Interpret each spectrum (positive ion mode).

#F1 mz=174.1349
(60.0561,0.33),(70.0655,1.00) C4H8N+,(97.0761,0.13) C5H9N2+,
(98.0600,0.10),(112.0868,0.19) C5H10N3+,(114.1025,0.18) C5H12N3+,
(115.0866,0.55) C5H11N2O+,(140.0823,0.10),(157.1086,0.57) C6H13N4O+,
(174.1361,0.81) precursor
Annotation: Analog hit: Arginine | N=C(N)NCCCC(N)C(=O)O | [M+H]+ | delta -0.9840 | +HN -O. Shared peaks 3, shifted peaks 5. So [M+H]+ of C6H15N5O. Probably O replaced by NH (such as acid to amide); the site is not known. The link is tentative. RT = 120 s

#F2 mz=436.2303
(70.0655,1.00) C4H8N+,(86.0964,0.06) C5H12N+,(120.0810,0.46) C8H10N+,
(126.0552,0.24) C6H8NO2+,(129.1018,0.09) C6H13N2O+,(152.0816,0.07) C7H10N3O+,
(155.0816,0.16) C7H11N2O2+,(197.1032,0.36) C8H13N4O2+,(223.1085,0.24) C11H15N2O3+,
(436.2303,0.54) precursor
Annotation: Ion C19H30N7O5+, likely [M+H]+ of C19H29N7O5; structure open. Confidence 0.97. RT = 125 s

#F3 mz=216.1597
(70.0654,0.12) C4H8N+,(84.0446,0.08) C4H6NO+,(84.9598,0.14),
(98.0600,0.09) C5H8NO+,(135.1167,0.09) C10H15+,(152.1435,0.09) C10H18N+,
(162.1277,0.08) C11H16N+,(180.1383,0.54) C11H18NO+,(198.1489,1.00) C11H20NO2+,
(216.1596,0.84) precursor
Annotation: Ion C11H22NO3+, likely [M+H]+ of C11H21NO3; structure open. Confidence 0.92. RT = 126 s

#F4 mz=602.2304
(70.0291,0.13) C3H4NO+,(70.0655,0.36) C4H8N+,(84.0447,0.07) C4H6NO+,
(86.0966,1.00) C5H12N+,(148.0605,0.15) C5H10NO4+,(185.0558,0.11) C7H9N2O4+,
(229.1190,0.13) C10H17N2O4+,(245.0771,0.13) C9H13N2O6+,(263.0877,0.24) C9H15N2O7+,
(340.1502,0.07) C15H22N3O6+
Annotation: Ion C24H36N5O13+, likely [M+H]+ of C24H35N5O13; structure open. Class: Polypeptides. Confidence 0.96. RT = 129 s

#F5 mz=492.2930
(70.0655,0.60) C4H8N+,(86.0965,0.75) C5H12N+,(112.0870,0.15) C5H10N3+,
(115.0867,0.14) C5H11N2O+,(172.1080,0.09) C7H14N3O2+,(175.1190,0.26) C6H15N4O2+,
(197.1036,0.13) C8H13N4O2+,(305.1600,0.15) C15H21N4O3+,(345.2248,0.61) C14H29N6O4+,
(492.2927,1.00) precursor
Annotation: Ion C23H38N7O5+, likely [M+H]+ of C23H37N7O5; structure open. Class: Polypeptides. Confidence 0.99. RT = 130 s.
Ranked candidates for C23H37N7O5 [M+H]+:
CCC(C)C(N)C(=O)NCC(=O)NC(CCCNC(=N)N)C(=O)NC(Cc1ccccc1)C(=O)O (in silico) (0.17)
none of these (0.83)

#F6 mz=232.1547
(84.9600,0.11),(91.9129,0.03),(109.1014,0.05) C8H13+,
(154.1229,0.29) C9H16NO+,(158.9281,0.10),(172.1334,1.00) C9H18NO2+,
(176.9388,0.10),(196.1330,0.04),(204.9333,0.09),
(232.1549,0.24) precursor
Annotation: Ion formula C11H22NO4+; adduct and structure open. Confidence 1.00. RT = 132 s

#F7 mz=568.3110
(70.0655,1.00) C4H8N+,(86.0967,0.09) C5H12N+,(127.0868,0.11) C6H11N2O+,
(155.0816,0.09) C7H11N2O2+,(168.0772,0.09) C7H10N3O2+,(183.1493,0.09) C10H19N2O+,
(266.1137,0.30),(283.1399,0.11),(286.1760,0.17) C13H24N3O4+,
(383.2291,0.29) C18H31N4O5+
Annotation: Ion C25H42N7O8+, likely [M+H]+ of C25H41N7O8; structure open. Confidence 0.94. RT = 133 s

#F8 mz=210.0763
(84.9597,0.07),(89.0598,0.09) C4H9O2+,(110.0599,0.17) C6H8NO+,
(150.0550,1.00) C8H8NO2+,(164.0704,0.21) C9H10NO2+,(164.1065,0.09),
(186.9653,0.26),(192.0654,0.64) C10H10NO3+,(192.1026,0.09),
(210.0753,0.08) precursor
Annotation: Ion C10H12NO4+, likely [M+H]+ of C10H11NO4; structure open. Confidence 0.81. RT = 139 s

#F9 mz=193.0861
(58.0657,0.07),(84.9597,0.04),(89.0598,0.03),
(105.0699,0.03) C8H9+,(133.0648,0.03) C9H9O+,(135.0440,0.24) C8H7O2+,
(147.0438,0.03) C9H7O2+,(165.0542,0.03) C9H9O3+,(175.0754,0.08) C11H11O2+,
(193.0858,1.00) precursor
Annotation: Ion formula C11H13O3+; adduct and structure open. Confidence 1.00. RT = 139 s

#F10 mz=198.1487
(70.0655,0.13) C4H8N+,(74.0967,0.20) C4H12N+,(82.0653,0.06) C5H8N+,
(84.0444,0.06) C4H6NO+,(86.0967,0.13) C5H12N+,(111.0442,0.06) C6H7O2+,
(139.0394,0.08),(174.9854,0.21),(180.1382,0.27) C11H18NO+,
(198.1489,1.00) precursor
Annotation: Ion formula C11H20NO2+; adduct and structure open. Confidence 0.98. RT = 140 s

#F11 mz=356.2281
(70.0655,0.43),(84.0810,0.07),(86.0967,0.28),
(87.0441,0.07) C4H7O2+,(89.0599,0.40) C4H9O2+,(103.0391,1.00) C4H7O3+,
(107.0489,0.06) C7H7O+,(133.0860,0.37) C6H13O3+,(311.1701,0.34) C13H27O8+,
(356.2252,0.10) precursor
Annotation: Ion formula C15H34NO8+; adduct and structure open. Confidence 0.93. RT = 143 s

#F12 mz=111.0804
(55.0184,0.06) C3H3O+,(55.0548,0.19) C4H7+,(69.0338,0.04) C4H5O+,
(70.9421,0.24),(83.0493,0.06) C5H7O+,(83.0857,0.07) C6H11+,
(88.9524,0.09),(91.0542,0.06),(93.0699,0.27) C7H9+,
(111.0805,1.00) precursor
Annotation: Ion formula C7H11O+; adduct and structure open. Confidence 0.98. RT = 144 s

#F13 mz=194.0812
(55.0547,0.01),(58.0656,0.14) C3H8N+,(83.0492,0.01),
(107.0492,0.02) C7H7O+,(112.0393,0.05) C5H6NO2+,(135.0441,0.44) C8H7O2+,
(148.0759,0.03) C9H10NO+,(150.0550,0.07) C8H8NO2+,(166.0864,0.09) C9H12NO2+,
(194.0812,1.00) precursor
Annotation: Ion formula C10H12NO3+; adduct and structure open. Confidence 0.99. RT = 144 s.
Ranked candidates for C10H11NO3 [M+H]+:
Phenylacetylglycine, O=C(O)CNC(=O)Cc1ccccc1 (0.21)
none of these (0.79)

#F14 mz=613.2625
(70.0655,0.33) C4H8N+,(116.0707,0.47) C5H10NO2+,(136.0758,1.00) C8H10NO+,
(173.0923,0.50) C7H13N2O3+,(193.0973,0.60) C10H13N2O2+,(221.0925,0.19) C11H13N2O3+,
(233.0927,0.05) C12H13N2O3+,(278.1130,0.25) C13H16N3O4+,(311.1372,0.05),
(413.1819,0.11)
Annotation: Ion C29H37N6O9+, likely [M+H]+ of C29H36N6O9; structure open. Class: Polypeptides. Confidence 0.97. RT = 146 s.
Ranked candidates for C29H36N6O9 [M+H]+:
NC(Cc1ccc(O)cc1)C(=O)NCC(=O)NCC(=O)NC(Cc1ccc(O)cc1)C(=O)NCC(=O)N1CCCC1C(=O)O (in silico) (0.09)
NCC(=O)NC(Cc1ccc(O)cc1)C(=O)NCC(=O)NC(Cc1ccc(O)cc1)C(=O)NCC(=O)N1CCCC1C(=O)O (in silico) (0.06)
none of these (0.85)

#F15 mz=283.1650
(70.0653,0.06) C4H8N+,(87.0441,0.26) C4H7O2+,(88.0475,0.12),
(89.0599,0.40),(101.0598,0.11) C5H9O2+,(133.0860,0.17),
(177.1391,0.05) C11H17N2+,(247.1440,0.48) C14H19N2O2+,(265.1555,0.37) C14H21N2O3+,
(283.1668,1.00) precursor
Annotation: Ion C14H23N2O4+, likely [M+H]+ of C14H22N2O4; structure open. Confidence 0.82. RT = 147 s

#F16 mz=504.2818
(70.0654,0.92) C4H8N+,(98.0600,0.41) C5H8NO+,(116.0706,0.12) C5H10NO2+,
(126.0551,0.58) C6H8NO2+,(167.1178,0.13) C9H15N2O+,(195.1127,0.35) C10H15N2O2+,
(213.1235,1.00) C10H17N2O3+,(310.1756,0.72) C15H24N3O4+,(407.2282,0.20) C20H31N4O5+,
(504.2804,0.26) precursor
Annotation: Ion C25H38N5O6+, likely [M+H]+ of C25H37N5O6; structure open. Confidence 0.98. RT = 148 s.
Ranked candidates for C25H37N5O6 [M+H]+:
O=C(O)C1CCCN1C(=O)C1CCCN1C(=O)C1CCCN1C(=O)C1CCCN1C(=O)C1CCCN1 (0.54)
none of these (0.46)

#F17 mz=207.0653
(81.0336,0.35) C5H5O+,(83.0492,0.16) C5H7O+,(125.0235,0.19) C6H5O3+,
(126.0313,1.00) C6H6O3+•,(133.0644,0.06) C9H9O+,(149.0966,0.07),
(161.0595,0.07) C10H9O2+,(184.9693,0.10),(189.0543,0.10) C11H9O3+,
(207.0650,0.70) precursor
Annotation: Ion formula C11H11O4+; adduct and structure open. Confidence 0.95. RT = 150 s

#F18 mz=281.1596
(59.0496,0.57) C3H7O+,(87.0443,0.33) C4H7O2+,(89.0597,0.39) C4H9O2+,
(103.0390,1.00) C4H7O3+,(117.0546,0.13) C5H9O3+,(124.0871,0.25),
(147.0650,0.10) C6H11O4+,(206.0399,0.33),(235.1799,0.09),
(263.1753,0.27)
Annotation: Ion C12H25O7+, likely [M+H]+ of C12H24O7; structure open. Confidence 0.94. RT = 150 s.
Ranked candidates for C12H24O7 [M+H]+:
COCCOCCOCCOCCOCC(=O)OC (0.21)
COCCOCCOCCOCC(=O)OCCOC (in silico) (0.06)
none of these (0.73)

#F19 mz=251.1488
(70.0654,0.03),(72.0811,0.02),(86.0965,0.03),
(87.0442,1.00) C4H7O2+,(89.0598,0.02),(91.9116,0.02),
(101.0597,0.24) C5H9O2+,(117.0548,0.02),(190.0334,0.02),
(210.1114,0.02)
Annotation: Ion C11H23O6+, likely [M+H]+ of C11H22O6; structure open. Confidence 0.96. RT = 153 s

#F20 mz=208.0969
(55.0547,0.44) C4H7+,(80.0496,0.23) C5H6N+,(101.0598,0.73) C5H9O2+,
(108.0444,1.00) C6H6NO+,(120.0808,0.49) C8H10N+,(122.0601,0.39) C7H8NO+,
(150.0914,0.24) C9H12NO+,(162.0911,0.20) C10H12NO+,(180.1019,0.52) C10H14NO2+,
(208.0965,0.22) precursor
Annotation: Ion formula C11H14NO3+; adduct and structure open. Confidence 0.99. RT = 155 s.
Ranked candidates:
5-[2-formyl-5-(hydroxymethyl)pyrrol-1-yl]pentanoic acid, O=Cc1ccc(CO)n1CCCCC(=O)O as [M+H-H2O]+ (in silico) (0.06)
CC(C)C1C(=O)OCc2ccc(C=O)n21 as [M+H]+ (0.06)
CC(CC(=O)O)Cn1c(C=O)ccc1CO as [M+H-H2O]+ (in silico) (0.03)
none of these (0.85)

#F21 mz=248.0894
(60.0452,0.03) C2H6NO+,(99.0681,0.29),(120.0810,0.03) C8H10N+,
(137.0590,0.04) C8H9O2+,(202.1229,0.15),(230.0797,0.04) C11H13NNaO3+,
(248.0894,1.00) precursor
Annotation: Ion formula C11H15NNaO4+; adduct and structure open. This ion alone may not settle the call. Confidence 0.91. RT = 155 s

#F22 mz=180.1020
(55.0548,0.12) C4H7+,(59.0494,0.04) C3H7O+,(80.0497,0.43) C5H6N+,
(83.0492,0.05) C5H7O+,(94.0650,0.05) C6H8N+,(101.0598,0.22) C5H9O2+,
(120.0808,0.07) C8H10N+,(150.0913,0.27) C9H12NO+,(174.9842,0.08),
(180.1018,1.00) precursor
Annotation: Ion formula C10H14NO2+; adduct and structure open. Confidence 0.99. Co-elutes with F20, which gives this ion as a fragment: possibly formed in the source. RT = 155 s

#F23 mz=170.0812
(72.0447,0.05) C3H6NO+,(82.0653,0.02),(89.0709,0.06),
(110.0601,1.00) C6H8NO+,(111.0636,0.04),(128.9509,0.07),
(138.0551,0.13) C7H8NO2+,(142.0864,0.08) C7H12NO2+,(146.9614,0.05),
(170.0812,0.13) precursor
Annotation: Ion formula C8H12NO3+; adduct and structure open. Confidence 1.00. RT = 157 s

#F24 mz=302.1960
(55.0547,0.05) C4H7+,(84.0810,0.10) C5H10N+,(100.0758,0.14) C5H10NO+,
(101.0597,0.16) C5H9O2+,(102.0915,0.21) C5H12NO+,(112.0757,0.52) C6H10NO+,
(140.0707,0.39) C7H10NO2+,(184.1331,0.10) C10H18NO2+,(266.1751,0.29) C15H24NO3+,
(302.1961,1.00) precursor
Annotation: Ion C15H28NO5+, likely [M+H]+ of C15H27NO5; structure open. Confidence 0.90. RT = 157 s

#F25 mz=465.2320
(70.0655,0.60) C4H8N+,(72.0809,0.12) C4H10N+,(84.0810,0.12) C5H10N+,
(86.0965,0.22) C5H12N+,(129.1024,0.12) C6H13N2O+,(237.1209,0.47) C10H18N2NaO3+,
(251.1375,0.26) C11H20N2NaO3+,(350.2054,0.59) C16H29N3NaO4+,(352.1486,0.41) C14H23N3NaO6+,
(465.2346,1.00) precursor
Annotation: Ion C20H34N4NaO7+, likely [M+Na]+ of C20H34N4O7; structure open. Confidence 0.98. RT = 158 s.
Ranked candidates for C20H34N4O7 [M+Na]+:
CCC(C)C(NC(=O)C1CCCN1C(=O)C(NC(=O)C(N)CC(=O)O)C(C)C)C(=O)O (in silico) (0.07)
CC(C)CC(NC(=O)C1CCCN1C(=O)C(NC(=O)C(N)CC(=O)O)C(C)C)C(=O)O (in silico) (0.05)
none of these (0.88)

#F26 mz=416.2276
(70.0655,0.19) C4H8N+,(84.0810,0.20) C5H10N+,(86.0965,0.10) C5H12N+,
(89.0597,0.15) C4H9O2+,(99.0440,0.26) C5H7O2+,(123.1169,0.33) C9H15+,
(145.0499,0.21) C6H9O4+,(202.1074,1.00) C9H16NO4+,(216.1230,0.18) C10H18NO4+,
(416.2268,0.35) precursor
Annotation: Ion C20H34NO8+, likely [M+H]+ of C20H33NO8; structure open. Confidence 0.91. RT = 160 s.
Ranked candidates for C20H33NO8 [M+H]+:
COC(=O)CCC(=O)OC1CC(C)(C)N(CCOC(=O)CCC(=O)O)C(C)(C)C1 (in silico) (0.21)
none of these (0.79)

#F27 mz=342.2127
(59.0495,0.10) C3H7O+,(70.0655,0.07),(86.0965,0.05),
(87.0442,1.00) C4H7O2+,(89.0598,0.25) C4H9O2+,(103.0390,0.38) C4H7O3+,
(103.0753,0.07) C5H11O2+,(117.0550,0.05) C5H9O3+,(133.0858,0.10) C6H13O3+,
(325.1848,0.07) C14H29O8+
Annotation: Ion C14H32NO8+, likely [M+NH4]+ of C14H28O8; structure open. Confidence 0.99. RT = 161 s.
Ranked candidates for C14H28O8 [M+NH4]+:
COCCOCCOCCOCCOCCOCC(=O)OC (0.19)
formylmethyl hexaethylene glycol, O=CCOCCOCCOCCOCCOCCOCCO (0.04)
COC(=O)CCOCCOCCOCCOCCOCCO (0.04)
none of these (0.73)

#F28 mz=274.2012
(55.0547,0.06) C4H7+,(83.0491,0.03) C5H7O+,(100.0759,0.05) C5H10NO+,
(101.0598,0.13) C5H9O2+,(112.0757,0.11) C6H10NO+,(156.1384,0.11) C9H18NO+,
(174.1491,0.04) C9H20NO2+,(210.1850,0.04) C13H24NO+,(238.1807,0.12) C14H24NO2+,
(274.2011,1.00) precursor
Annotation: Ion C14H28NO4+, likely [M+H]+ of C14H27NO4; structure open. Class: Fatty Acyls. Confidence 0.98. RT = 162 s.
Ranked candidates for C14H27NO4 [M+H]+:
O=C(O)CCCCCCCCNCCCCC(=O)O (in silico) (0.16)
none of these (0.84)

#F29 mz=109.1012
(55.0548,0.07) C4H7+,(67.0546,1.00) C5H7+,(69.0703,0.04),
(79.0545,0.10) C6H7+,(81.0337,0.03),(81.0701,0.34) C6H9+,
(87.0040,0.03),(105.0033,0.03),(107.0856,0.04),
(109.1013,0.98) precursor
Annotation: Ion formula C8H13+; adduct and structure open. Possibly formed in the source. Confidence 1.00. RT = 162 s

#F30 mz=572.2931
(70.0654,0.62) C4H8N+,(72.0811,0.15) C4H10N+,(86.0965,0.02),
(116.0706,0.02),(199.0714,0.05) C8H11N2O4+,(217.0816,0.03),
(227.0668,0.06) C9H11N2O5+,(229.1547,1.00) C11H21N2O3+,(230.1585,0.05),
(245.0763,0.11) C9H13N2O6+
Annotation: Ion formula C25H42N5O10+; adduct and structure open. Confidence 0.99. RT = 165 s

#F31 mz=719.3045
(70.0655,1.00) C4H8N+,(127.0867,0.37) C6H11N2O+,(129.1017,0.08) C6H13N2O+,
(136.0755,0.62) C8H10NO+,(155.0815,0.28) C7H11N2O2+,(205.0476,0.50) C7H5N6O2+,
(279.1343,0.43),(336.1550,0.10) C16H22N3O5+,(457.8277,0.08),
(518.3062,0.12) C34H38N4O+•
Annotation: Ion C36H43N6O10+, likely [M+H]+ of C36H42N6O10; structure open. Class: Polypeptides. Confidence 0.95. RT = 168 s.
Ranked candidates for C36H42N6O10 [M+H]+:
NC(Cc1ccc(O)cc1)C(=O)NCC(=O)NC(Cc1ccc(O)cc1)C(=O)NCC(=O)N1CCCC1C(=O)NC(Cc1ccc(O)cc1)C(=O)O (in silico) (0.21)
none of these (0.79)

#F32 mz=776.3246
(70.0655,1.00) C4H8N+,(127.0866,0.43) C6H11N2O+,(136.0759,0.71) C8H10NO+,
(155.0818,0.30) C7H11N2O2+,(193.0971,0.25) C10H13N2O2+,(221.0922,0.11) C11H13N2O3+,
(278.1134,0.11) C13H16N3O4+,(279.1339,0.64) C14H19N2O4+,(336.1553,0.28),
(413.1855,0.04)
Annotation: Ion C38H46N7O11+, likely [M+H]+ of C38H45N7O11; structure open. Confidence 0.97. RT = 170 s.
Ranked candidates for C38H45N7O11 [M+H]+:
NCC(=O)NC(Cc1ccc(O)cc1)C(=O)NCC(=O)NC(Cc1ccc(O)cc1)C(=O)NCC(=O)N1CCCC1C(=O)NC(Cc1ccc(O)cc1)C(=O)O (in silico) (0.18)
none of these (0.82)

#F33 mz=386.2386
(59.0496,0.11) C3H7O+,(70.0655,0.19),(86.0966,0.19),
(87.0442,1.00) C4H7O2+,(89.0598,0.29) C4H9O2+,(103.0390,0.53) C4H7O3+,
(117.0546,0.08) C5H9O3+,(120.0809,0.11),(129.1022,0.04),
(133.0861,0.18) C6H13O3+
Annotation: Ion C16H36NO9+, likely [M+NH4]+ of C16H32O9; structure open. Class: Carboxylic acids and derivatives. Confidence 0.93. RT = 171 s.
Ranked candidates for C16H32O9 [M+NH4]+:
COCCOCCOCCOCCOCCOCCOCC(=O)OC (0.50)
COCCOCCOCCOCCOCCOCCOCCC(=O)O (0.08)
none of these (0.42)

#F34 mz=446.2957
(70.0654,0.46),(86.0966,0.40),(89.0597,1.00) C4H9O2+,
(91.9099,0.09),(120.0807,0.15),(129.1018,0.09),
(133.0860,0.48) C6H13O3+,(136.0751,0.10),(177.1117,0.14) C8H17O4+,
(303.9476,0.09)
Annotation: Ion formula C19H44NO10+; adduct and structure open. Confidence 0.99. RT = 172 s

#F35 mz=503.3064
(70.0655,0.09),(86.0965,0.03),(87.0441,0.09) C4H7O2+,
(89.0598,1.00) C4H9O2+ from *CCOCCO,(90.0634,0.01),(107.0705,0.02) C4H11O3+ from *OCCOCCO,
(133.0860,0.47) C6H13O3+ from *CCOCCOCCO,(134.0896,0.02),(136.0761,0.01),
(177.1122,0.11) C8H17O4+ from *CCOCCOCCOCCO
Annotation: C22H46O12, seen as [M+H]+. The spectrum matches undecaethylene glycol, OCCOCCOCCOCCOCCOCCOCCOCCOCCOCCOCCO (MSI level 2). Isomers are not excluded. RT = 172 s

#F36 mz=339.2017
(59.0496,0.07) C3H7O+,(70.0655,0.03),(87.0442,1.00) C4H7O2+,
(89.0598,0.21) C4H9O2+,(101.0599,0.13) C5H9O2+,(103.0392,0.02),
(103.0753,0.01),(117.0545,0.04),(131.0703,0.03),
(133.0860,0.08) C6H13O3+
Annotation: Ion C15H31O8+, likely [M+H]+ of C15H30O8; structure open. Confidence 0.92. RT = 178 s.
Ranked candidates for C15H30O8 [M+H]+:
COCCOCCOCCOCCOCCOCCC(=O)OC (0.10)
CCOC(=O)COCCOCCOCCOCCOCCOC (0.04)
none of these (0.86)

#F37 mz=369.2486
(59.0496,0.73) C3H7O+,(87.0443,0.16) C4H7O2+,(89.0598,1.00) C4H9O2+,
(101.0598,0.10) C5H9O2+,(103.0754,0.35) C5H11O2+,(133.0860,0.31) C6H13O3+,
(147.1018,0.27) C7H15O3+,(177.1124,0.04),(191.1285,0.07) C9H19O4+,
(205.1436,0.02)
Annotation: Ion C17H37O8+, likely [M+H]+ of C17H36O8; structure open. Confidence 0.98. RT = 183 s

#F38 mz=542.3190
(70.0654,1.00) C4H8N+,(72.0810,0.36) C4H10N+,(86.0966,0.30) C5H12N+,
(89.0594,0.08) C4H9O2+,(183.1497,0.50) C10H19N2O+,(188.1037,0.06) C7H14N3O3+,
(211.1443,0.47) C11H19N2O2+,(328.2237,0.27) C16H30N3O4+,(464.7287,0.08),
(531.7681,0.07)
Annotation: Ion C25H44N5O8+, likely [M+H]+ of C25H43N5O8; structure open. Class: Polypeptides. Confidence 0.96. RT = 183 s.
Ranked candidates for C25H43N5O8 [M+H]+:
CC(C)CC(NC(=O)C1CCCN1C(=O)C(NC(=O)C(N)CC(=O)O)C(C)C)C(=O)NC(C(=O)O)C(C)C (in silico) (0.14)
CCC(C)C(NC(=O)C1CCCN1C(=O)C(NC(=O)C(N)CC(=O)O)C(C)C)C(=O)NC(C(=O)O)C(C)C (in silico) (0.06)
none of these (0.80)

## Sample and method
Organism: Homo sapiens
Acquired on: Q Exactive
Sample metadata: time: 16:00 h; material: saliva; extract: 80% methanol
Dataset: SEED - Saliva Dataset
